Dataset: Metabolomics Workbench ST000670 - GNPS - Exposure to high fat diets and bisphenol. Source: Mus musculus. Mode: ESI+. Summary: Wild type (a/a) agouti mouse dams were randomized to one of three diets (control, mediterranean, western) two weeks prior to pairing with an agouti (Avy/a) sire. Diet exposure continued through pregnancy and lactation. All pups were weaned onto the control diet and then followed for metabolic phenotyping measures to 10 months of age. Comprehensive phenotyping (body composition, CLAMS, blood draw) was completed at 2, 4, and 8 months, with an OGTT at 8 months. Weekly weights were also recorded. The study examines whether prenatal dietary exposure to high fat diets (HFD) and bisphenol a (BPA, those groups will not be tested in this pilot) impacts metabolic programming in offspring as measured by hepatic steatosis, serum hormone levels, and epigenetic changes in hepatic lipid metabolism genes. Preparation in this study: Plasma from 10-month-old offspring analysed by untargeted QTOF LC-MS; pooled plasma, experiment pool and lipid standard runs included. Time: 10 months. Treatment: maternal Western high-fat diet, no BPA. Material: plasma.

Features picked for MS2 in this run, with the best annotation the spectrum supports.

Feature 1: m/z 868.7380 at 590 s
DOMINANT, > 20 %	571.473 [C37H63O4+], 868.740 [precursor]
INTERMEDIATE, 5–20 %	573.488 [C37H65O4+], 597.488 [C39H65O4+], 599.505 [C39H67O4+], 847.679, 851.714 [C55H95O6+]
MINOR, ≤ 5 %	261.221, 263.237, 337.274, 569.454, 601.517, 711.574, 784.582, 833.703 [C55H93O5+], 865.954
Interpretation: [M+NH4]+ of TG 52:6, C55H94O6 (rule-based lipid annotation). Only the total of carbons and double bonds is known.

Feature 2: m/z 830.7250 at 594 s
DOMINANT, > 20 %	519.438 [C33H59O4+], 521.455 [C33H61O4+], 547.472 [C35H63O4+], 573.484 [C37H65O4+], 601.515 [C39H69O4+], 818.725, 830.724 [precursor]
INTERMEDIATE, 5–20 %	533.460 [C34H61O4+], 545.454 [C35H61O4+], 575.503 [C37H67O4+]
MINOR, ≤ 5 %	184.073, 263.237, 801.694 [C51H93O6+], 813.699
Interpretation: Ion formula C52H96NO6+; adduct and structure open. Confidence 0.98.

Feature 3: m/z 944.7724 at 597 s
DOMINANT, > 20 %	623.503 [C41H67O4+], 944.769 [precursor]
INTERMEDIATE, 5–20 %	337.275 [C21H37O3+], 599.505 [C39H67O4+], 647.504 [C43H67O4+], 927.747 [C61H99O6+]
MINOR, ≤ 5 %	203.179 [C15H23+], 269.227 [C20H29+], 287.237 [C20H31O+], 361.275, 597.487, 621.491, 625.520 [C41H69O4+], 909.736, 941.741
Interpretation: Level 3: TG 58:10 | C61H98O6 | [M+NH4]+. Sum composition; the individual chains are not resolved.

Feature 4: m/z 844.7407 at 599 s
DOMINANT, > 20 %	547.472 [C35H63O4+], 573.488 [C37H65O4+], 599.505 [C39H67O4+], 827.715 [C53H95O6+], 844.739 [precursor]
INTERMEDIATE, 5–20 %	545.458 [C35H61O4+]
MINOR, ≤ 5 %	263.237, 549.490, 571.473, 575.504 [C37H67O4+], 601.519 [C39H69O4+], 809.703, 842.036
Interpretation: triacylglycerol; TG 50:4; C53H94O6; [M+NH4]+. Sum composition; the individual chains are not resolved.

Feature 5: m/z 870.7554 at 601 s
DOMINANT, > 20 %	573.487 [C37H65O4+], 599.503 [C39H67O4+], 853.729 [C55H97O6+], 870.753 [precursor]
INTERMEDIATE, 5–20 %	571.473 [C37H63O4+], 575.503 [C37H67O4+], 601.518 [C39H69O4+], 849.697
MINOR, ≤ 5 %	263.238 [C18H31O+], 337.275, 597.489, 835.718 [C55H95O5+], 867.958
Interpretation: Level 3: TG 52:5 | C55H96O6 | [M+NH4]+. Sum composition; the individual chains are not resolved.

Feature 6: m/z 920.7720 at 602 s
DOMINANT, > 20 %	599.503 [C39H67O4+], 623.504 [C41H67O4+], 903.745 [C59H99O6+], 920.768 [precursor]
INTERMEDIATE, 5–20 %	287.238 [C20H31O+], 337.275 [C21H37O3+], 601.518 [C39H69O4+]
MINOR, ≤ 5 %	203.180 [C15H23+], 263.238, 269.227 [C20H29+], 573.489 [C37H65O4+], 597.488, 621.490, 625.519, 885.735, 894.755, 917.815
Interpretation: Lipid: TG 56:8 (C59H98O6, [M+NH4]+). Only the total of carbons and double bonds is known.

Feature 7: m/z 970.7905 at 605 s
DOMINANT, > 20 %	649.522 [C43H69O4+], 970.787 [precursor]
INTERMEDIATE, 5–20 %	623.506 [C41H67O4+], 625.522 [C41H69O4+], 953.764 [C63H101O6+], 966.850
MINOR, ≤ 5 %	203.179 [C15H23+], 269.227 [C20H29+], 287.237 [C20H31O+], 295.243, 313.254, 337.275 [C21H37O3+], 339.290 [C21H39O3+], 647.505 [C43H67O4+], 651.538, 671.506 [C45H67O4+], 673.522 [C45H69O4+], 935.753, 967.676
Interpretation: Level 3: TG 60:11 | C63H100O6 | [M+NH4]+.

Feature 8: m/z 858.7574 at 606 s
DOMINANT, > 20 %	561.490 [C36H65O4+], 858.758 [precursor]
INTERMEDIATE, 5–20 %	573.489 [C37H65O4+], 587.505 [C38H67O4+], 599.505 [C39H67O4+], 832.741 [C52H98NO6+], 841.733 [C54H97O6+]
MINOR, ≤ 5 %	263.237, 535.472 [C34H63O4+], 559.473 [C36H63O4+], 563.506, 575.505 [C37H67O4+], 585.489, 601.520 [C39H69O4+], 603.534, 823.721
Interpretation: Level 3: TG 51:4 | C54H96O6 | [M+NH4]+. Only the total of carbons and double bonds is known.

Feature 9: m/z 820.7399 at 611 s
DOMINANT, > 20 %	523.473 [C33H63O4+], 547.474 [C35H63O4+], 549.490 [C35H65O4+], 575.505 [C37H67O4+], 820.740 [precursor]
INTERMEDIATE, 5–20 %	521.457 [C33H61O4+]
MINOR, ≤ 5 %	263.236, 551.503, 577.519 [C37H69O4+], 603.536 [C39H71O4+], 803.714, 818.112
Interpretation: [M+NH4]+ of TG 48:2, C51H94O6 (rule-based lipid annotation). Only the total of carbons and double bonds is known.

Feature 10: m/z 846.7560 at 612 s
DOMINANT, > 20 %	547.472 [C35H63O4+], 549.487 [C35H65O4+], 573.487 [C37H65O4+], 575.502 [C37H67O4+], 601.520 [C39H69O4+], 829.731 [C53H97O6+], 846.753 [precursor]
INTERMEDIATE, 5–20 %	263.238 [C18H31O+], 577.518 [C37H69O4+]
MINOR, ≤ 5 %	237.222, 311.259, 313.275, 811.720, 844.044
Interpretation: triacylglycerol; TG 50:3; C53H96O6; [M+NH4]+. Sum composition; the individual chains are not resolved.

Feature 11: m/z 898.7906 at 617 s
DOMINANT, > 20 %	599.501 [C39H67O4+], 601.516 [C39H69O4+], 881.756 [C57H101O6+], 898.783 [precursor]
INTERMEDIATE, 5–20 %	263.237 [C18H31O+], 265.253 [C18H33O+], 337.275 [C21H37O3+], 339.290 [C21H39O3+], 575.504 [C37H67O4+], 601.103, 602.553 [C39H72NO3+], 603.119, 603.312, 603.528, 625.520 [C41H69O4+], 627.535 [C41H71O4+], 863.749 [C57H99O5+], 895.911
MINOR, ≤ 5 %	245.226 [C18H29+], 261.222, 319.264, 525.467, 543.476, 573.488, 576.507, 577.512, 597.587, 600.524 [C35H70NO6+], 600.750, 602.767, 602.918, 602.956, 617.514, 769.638, 783.660
Interpretation: triacylglycerol; TG 54:5; C57H100O6; [M+NH4]+. Sum composition; the individual chains are not resolved.

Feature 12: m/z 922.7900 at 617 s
DOMINANT, > 20 %	575.503 [C37H67O4+], 601.520 [C39H69O4+], 625.520 [C41H69O4+], 649.520 [C43H69O4+], 905.761 [C59H101O6+], 922.784 [precursor]
INTERMEDIATE, 5–20 %	313.256, 577.519 [C37H69O4+], 623.505 [C41H67O4+], 651.535 [C43H71O4+]
MINOR, ≤ 5 %	269.226, 287.237, 295.243, 311.238, 337.275, 339.290, 599.503, 603.533, 887.749, 913.797, 919.824
Interpretation: Level 3: TG 56:7 | C59H100O6 | [M+NH4]+. Only the total of carbons and double bonds is known.

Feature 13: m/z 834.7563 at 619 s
DOMINANT, > 20 %	537.488 [C34H65O4+], 561.488 [C36H65O4+], 575.505 [C37H67O4+], 834.757 [precursor]
INTERMEDIATE, 5–20 %	563.504 [C36H67O4+], 599.503
MINOR, ≤ 5 %	184.073, 263.237, 535.471 [C34H63O4+], 547.471 [C35H63O4+], 549.485 [C35H65O4+], 551.505, 577.522 [C37H69O4+], 589.516 [C38H69O4+], 817.731 [C52H97O6+]
Interpretation: Lipid: TG 49:2 (C52H96O6, [M+NH4]+). Only the total of carbons and double bonds is known.

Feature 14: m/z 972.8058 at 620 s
DOMINANT, > 20 %	972.802 [precursor]
INTERMEDIATE, 5–20 %	625.518 [C41H69O4+], 651.535 [C43H71O4+], 968.864
MINOR, ≤ 5 %	203.179, 269.226, 295.243, 313.253 [C22H33O+], 339.290 [C21H39O3+], 627.536 [C41H71O4+], 649.519 [C43H69O4+], 673.520 [C45H69O4+], 699.531 [C47H71O4+], 955.775 [C63H103O6+], 969.698
Interpretation: Lipid: TG 60:10 (C63H102O6, [M+NH4]+).

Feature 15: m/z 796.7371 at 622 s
DOMINANT, > 20 %	523.473 [C33H63O4+], 551.504 [C35H67O4+], 796.740 [precursor]
MINOR, ≤ 5 %	495.442, 537.488 [C34H65O4+], 579.536
Interpretation: Level 3: TG 46:0 | C49H94O6 | [M+NH4]+.

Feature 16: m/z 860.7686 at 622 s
DOMINANT, > 20 %	563.504 [C36H67O4+], 860.773 [precursor]
INTERMEDIATE, 5–20 %	561.489 [C36H65O4+], 575.505 [C37H67O4+], 587.504 [C38H67O4+], 601.520 [C39H69O4+]
MINOR, ≤ 5 %	263.237, 523.473 [C33H63O4+], 551.504 [C35H67O4+], 573.489 [C37H65O4+], 577.520 [C37H69O4+], 589.519 [C38H69O4+], 603.534 [C39H71O4+], 796.739 [C49H98NO6+], 825.736, 842.832, 843.745 [C54H99O6+], 858.014
Interpretation: [M+NH4]+ of TG 51:3, C54H98O6 (rule-based lipid annotation).

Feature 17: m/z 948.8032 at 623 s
DOMINANT, > 20 %	948.802 [precursor]
INTERMEDIATE, 5–20 %	601.521 [C39H69O4+], 603.536 [C39H71O4+], 625.521 [C41H69O4+], 627.536 [C41H71O4+], 649.521 [C43H69O4+], 931.779 [C61H103O6+]
MINOR, ≤ 5 %	203.179 [C15H23+], 269.227 [C20H29+], 271.242 [C20H31+], 287.237 [C20H31O+], 289.253, 311.237 [C22H31O+], 313.252 [C22H33O+], 339.291 [C21H39O3+], 579.527, 623.505 [C41H67O4+], 647.504 [C43H67O4+], 651.536 [C43H71O4+], 675.535 [C45H71O4+], 901.795, 913.766 [C61H101O5+], 945.761
Interpretation: triacylglycerol; TG 58:8; C61H102O6; [M+NH4]+.

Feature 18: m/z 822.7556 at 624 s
DOMINANT, > 20 %	523.473 [C33H63O4+], 549.489 [C35H65O4+], 577.520 [C37H69O4+], 822.756 [precursor]
INTERMEDIATE, 5–20 %	551.505 [C35H67O4+]
Interpretation: Lipid: TG 48:1 (C51H96O6, [M+NH4]+).
